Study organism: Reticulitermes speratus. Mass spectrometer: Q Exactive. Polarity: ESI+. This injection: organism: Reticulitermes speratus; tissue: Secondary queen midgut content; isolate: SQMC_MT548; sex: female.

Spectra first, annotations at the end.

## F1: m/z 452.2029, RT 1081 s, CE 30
strong (>30%): 93.0554 [C3H9O3+] 75.0449 [C3H7O2+]
medium (5-30%): 132.0446 [C8H6NO+] 57.0343 [C3H5O+] 417.1665 [C21H25N2O7+ (H2O + NH3 lost)] 150.0552 [C8H8NO2+] 225.1031 [C14H13N2O+] 315.6798 194.9805 89.0605 [C4H9O2+] 261.8625 90.9444 119.8385 55.9534
## F2: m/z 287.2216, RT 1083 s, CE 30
strong (>30%): 111.1175 [C8H15+] 69.0708 [C5H9+]
medium (5-30%): 112.1208
weak (<5%): 184.9697 55.0551 [C4H7+] 71.0500 [C4H7O+ (piece *C(=O)C(C)C)] 70.0741
## F3: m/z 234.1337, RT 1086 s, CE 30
strong (>30%): 217.1073 [C10H17O5+ (NH3 lost)] 173.0811 [C8H13O4+ (C2H7NO lost)]
medium (5-30%): 155.0703 [C8H11O3+ (C2H9NO2 lost)] 111.0446 [C6H7O2+] 218.1108 101.0604 [C5H9O2+] 193.9303 129.0550 [C6H9O3+] 211.9413 174.0848 199.0966 [C10H15O4+ (H2O + NH3 lost)]
weak (<5%): 89.0604 [C4H9O2+] 210.9437 113.9645 177.9563 156.0747 57.0706 188.9258 179.1066 151.9374 141.9586
## F4: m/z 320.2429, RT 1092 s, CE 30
strong (>30%): 111.1174 [C8H15+] 69.0708 [C5H9+]
medium (5-30%): 129.1279 [C8H17O+] 199.1697 [C12H23O2+] 149.0238 112.1206 236.9492
weak (<5%): 90.9773 200.1728 59.0502 205.1575 215.1659 57.0708 95.9462
## F5: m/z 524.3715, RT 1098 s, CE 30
strong (>30%): 184.0741 [C5H15NO4P+] 104.1078 [C5H14NO+]
medium (5-30%): 237.9497 285.0966
## F6: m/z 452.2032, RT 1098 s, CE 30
strong (>30%): 93.0555 [C3H9O3+] 75.0449 [C3H7O2+] 132.0446 [C8H6NO+] 57.0343 [C3H5O+]
medium (5-30%): 150.0548 [C8H8NO2+] 343.1287 225.1043 269.0902 [C12H15NO6+•] 106.0659 [C7H8N+] 417.1672 [C21H25N2O7+ (H2O + NH3 lost)] 153.1124 438.0576 204.2393 291.9865 77.0399 52.9420
## F7: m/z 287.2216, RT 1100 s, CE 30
strong (>30%): 111.1175 [C8H15+] 69.0707 [C5H9+]
medium (5-30%): 112.1207
weak (<5%): 184.9695 70.0741 199.1697 71.0500 [C4H7O+ (piece *C(=O)C(C)C)] 55.0550 [C4H7+]
## F8: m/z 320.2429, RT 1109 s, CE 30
strong (>30%): 111.1174 [C8H15+]
medium (5-30%): 69.0709 [C5H9+] 129.1277 [C8H17O+] 149.0235 199.1697 [C12H23O2+] 112.1205
weak (<5%): 90.9771 109.1015 [C8H13+] 236.9515 256.8942 130.1307 238.2036
## F9: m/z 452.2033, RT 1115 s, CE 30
strong (>30%): 93.0554 [C3H9O3+] 75.0446 [C3H7O2+] 132.0446 [C8H6NO+]
medium (5-30%): 57.0343 [C3H5O+] 417.1673 [C21H25N2O7+ (H2O + NH3 lost)] 150.0553 [C8H8NO2+] 269.0929 343.1294 [C18H19N2O5+] 225.1033 [C14H13N2O+] 94.0587 71.0713 185.9040 59.0590 87.0451 [C4H7O2+] 97.1304 112.9644
## F10: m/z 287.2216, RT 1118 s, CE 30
strong (>30%): 111.1174 [C8H15+] 69.0707 [C5H9+]
medium (5-30%): 112.1207
weak (<5%): 184.9697 70.0740 55.0550
## F11: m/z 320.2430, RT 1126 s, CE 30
strong (>30%): 111.1174 [C8H15+]
medium (5-30%): 69.0707 [C5H9+] 129.1281 [C8H17O+] 149.0232 199.1700 [C12H23O2+] 112.1209 90.9773 107.0711 [C4H11O3+] 236.9470
weak (<5%): 89.0600 [C4H9O2+] 71.0862 [C5H11+] 57.0707 [C4H9+] 200.1743 83.0858 59.0498 85.1016 215.1646 186.1092 58.0258
## F12: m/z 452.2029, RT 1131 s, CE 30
strong (>30%): 93.0553 [C3H9O3+] 75.0447 [C3H7O2+] 132.0448 [C8H6NO+]
medium (5-30%): 57.0343 [C3H5O+] 269.0916 150.0555 [C8H8NO2+] 153.1128 106.0660 [C7H8N+] 417.1647 343.1287 225.7685 442.0050 241.2757 101.0688
## F13: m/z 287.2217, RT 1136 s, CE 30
strong (>30%): 111.1175 [C8H15+] 69.0707 [C5H9+]
medium (5-30%): 112.1208
weak (<5%): 184.9698 71.0500 [C4H7O+ (piece *C(=O)C(C)C)] 55.0551 [C4H7+] 70.0741 199.1693
## F14: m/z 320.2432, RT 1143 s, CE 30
strong (>30%): 111.1175 [C8H15+]
medium (5-30%): 69.0708 [C5H9+] 129.1281 [C8H17O+] 149.0240 199.1701 [C12H23O2+] 112.1209 236.9488
weak (<5%): 71.0865 [C5H11+] 278.9968 90.9772 59.0501 122.9251 203.9409 70.0736
## F15: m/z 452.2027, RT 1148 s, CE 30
strong (>30%): 93.0553 [C3H9O3+] 75.0449 [C3H7O2+] 132.0447 [C8H6NO+]
medium (5-30%): 57.0344 [C3H5O+] 417.1678 [C21H25N2O7+ (H2O + NH3 lost)] 163.1328 [C8H19O3+] 269.0922 225.1019 [C14H13N2O+] 150.0566 246.7608 405.1151 215.0775 [C6H15O8+] 155.0702 [C8H11O3+] 52.9601
## F16: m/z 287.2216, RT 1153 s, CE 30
strong (>30%): 111.1175 [C8H15+] 69.0708 [C5H9+]
medium (5-30%): 112.1207
weak (<5%): 184.9696 55.0550 [C4H7+] 70.0742 71.0501 [C4H7O+ (piece *C(=O)C(C)C)]
## F17: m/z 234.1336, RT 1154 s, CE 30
strong (>30%): 217.1073 [C10H17O5+ (NH3 lost)] 173.0811 [C8H13O4+ (C2H7NO lost)]
medium (5-30%): 155.0704 [C8H11O3+ (C2H9NO2 lost)] 111.0445 [C6H7O2+] 218.1114 199.0967 [C10H15O4+ (H2O + NH3 lost)] 129.0551 [C6H9O3+] 101.0601 [C5H9O2+] 174.0844 89.0603 [C4H9O2+] 193.9301 211.9419
weak (<5%): 217.1287 156.0740 187.9283 113.9641 159.9696 57.0705 131.9753 179.1076 85.0655 151.9378 85.0036 81.9853 59.0503
## F18: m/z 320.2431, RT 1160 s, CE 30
strong (>30%): 111.1174 [C8H15+]
medium (5-30%): 69.0707 [C5H9+] 129.1279 [C8H17O+] 199.1696 [C12H23O2+] 149.0239 112.1209
weak (<5%): 236.9522 215.1645 93.9944 71.0500

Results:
F1 (452.2029): C21H30N3O8+; most likely C21H26N2O8 as [M+NH4]+. No structure assigned.
Chance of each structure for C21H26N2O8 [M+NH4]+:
O=C(Nc1ccc(Cc2ccc(NC(=O)OCC(O)CO)cc2)cc1)OCC(O)CO (in silico): 21%
O=C(Nc1ccc(Cc2ccc(NC(=O)OC(CO)CO)cc2)cc1)OC(CO)CO: 6%
none of these: 73%
F2 (287.2216): C16H30O4, seen as [M+H]+. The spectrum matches 2,2,4-Trimethyl-1,3-pentadienol diisobutyrate, CC(C)C(=O)OCC(C)(C)C(OC(=O)C(C)C)C(C)C (MSI level 2).
F3 (234.1337): The ion is C10H20NO5+.
F4 (320.2429): C16H34NO5+; most likely C16H30O5 as [M+NH4]+. No structure assigned.
F5 (524.3715): The ion is C26H55NO7P+.
F6 (452.2032): C21H30N3O8+; most likely C21H26N2O8 as [M+NH4]+. No structure assigned.
Chance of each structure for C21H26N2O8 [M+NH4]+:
O=C(Nc1ccc(Cc2ccc(NC(=O)OCC(O)CO)cc2)cc1)OCC(O)CO (in silico): 21%
O=C(Nc1ccc(Cc2ccc(NC(=O)OC(CO)CO)cc2)cc1)OC(CO)CO: 6%
none of these: 73%
F7 (287.2216): [M+H]+, C16H30O4, CC(C)C(=O)OCC(C)(C)C(OC(=O)C(C)C)C(C)C, 2,2,4-Trimethyl-1,3-pentadienol diisobutyrate [level 2] A positional isomer or stereoisomer could give the same spectrum.
F8 (320.2429): C16H34NO5+; most likely C16H30O5 as [M+NH4]+. No structure assigned.
F9 (452.2033): C21H30N3O8+; most likely C21H26N2O8 as [M+NH4]+. No structure assigned.
Chance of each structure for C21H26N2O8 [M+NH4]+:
O=C(Nc1ccc(Cc2ccc(NC(=O)OCC(O)CO)cc2)cc1)OCC(O)CO (in silico): 21%
O=C(Nc1ccc(Cc2ccc(NC(=O)OC(CO)CO)cc2)cc1)OC(CO)CO: 6%
none of these: 73%
F10 (287.2216): 2,2,4-Trimethyl-1,3-pentadienol diisobutyrate, CC(C)C(=O)OCC(C)(C)C(OC(=O)C(C)C)C(C)C; C16H30O4, [M+H]+. No standard was run.
Chance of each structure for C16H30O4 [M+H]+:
2,2,4-Trimethyl-1,3-pentadienol diisobutyrate, CC(C)C(=O)OCC(C)(C)C(OC(=O)C(C)C)C(C)C: 93%
none of these: 7%
F11 (320.2430): C16H34NO5+; most likely C16H30O5 as [M+NH4]+. No structure assigned.
F12 (452.2029): C21H30N3O8+; most likely C21H26N2O8 as [M+NH4]+. No structure assigned. Class: Benzene and substituted derivatives.
Chance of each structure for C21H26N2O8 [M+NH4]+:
O=C(Nc1ccc(Cc2ccc(NC(=O)OCC(O)CO)cc2)cc1)OCC(O)CO (in silico): 21%
O=C(Nc1ccc(Cc2ccc(NC(=O)OC(CO)CO)cc2)cc1)OC(CO)CO: 6%
none of these: 73%
F13 (287.2217): 2,2,4-Trimethyl-1,3-pentadienol diisobutyrate, C16H30O4, [M+H]+, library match (level 2). SMILES CC(C)C(=O)OCC(C)(C)C(OC(=O)C(C)C)C(C)C
F14 (320.2432): C16H34NO5+; most likely C16H30O5 as [M+NH4]+. No structure assigned.
F15 (452.2027): C21H30N3O8+; most likely C21H26N2O8 as [M+NH4]+. No structure assigned.
Chance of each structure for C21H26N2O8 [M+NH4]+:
O=C(Nc1ccc(Cc2ccc(NC(=O)OCC(O)CO)cc2)cc1)OCC(O)CO (in silico): 21%
O=C(Nc1ccc(Cc2ccc(NC(=O)OC(CO)CO)cc2)cc1)OC(CO)CO: 6%
none of these: 73%
F16 (287.2216): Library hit: 2,2,4-Trimethyl-1,3-pentadienol diisobutyrate; C16H30O4; [M+H]+; CC(C)C(=O)OCC(C)(C)C(OC(=O)C(C)C)C(C)C. No standard was run, so an isomer is possible.
F17 (234.1336): The ion is C10H20NO5+.
F18 (320.2431): C16H34NO5+; most likely C16H30O5 as [M+NH4]+. No structure assigned.
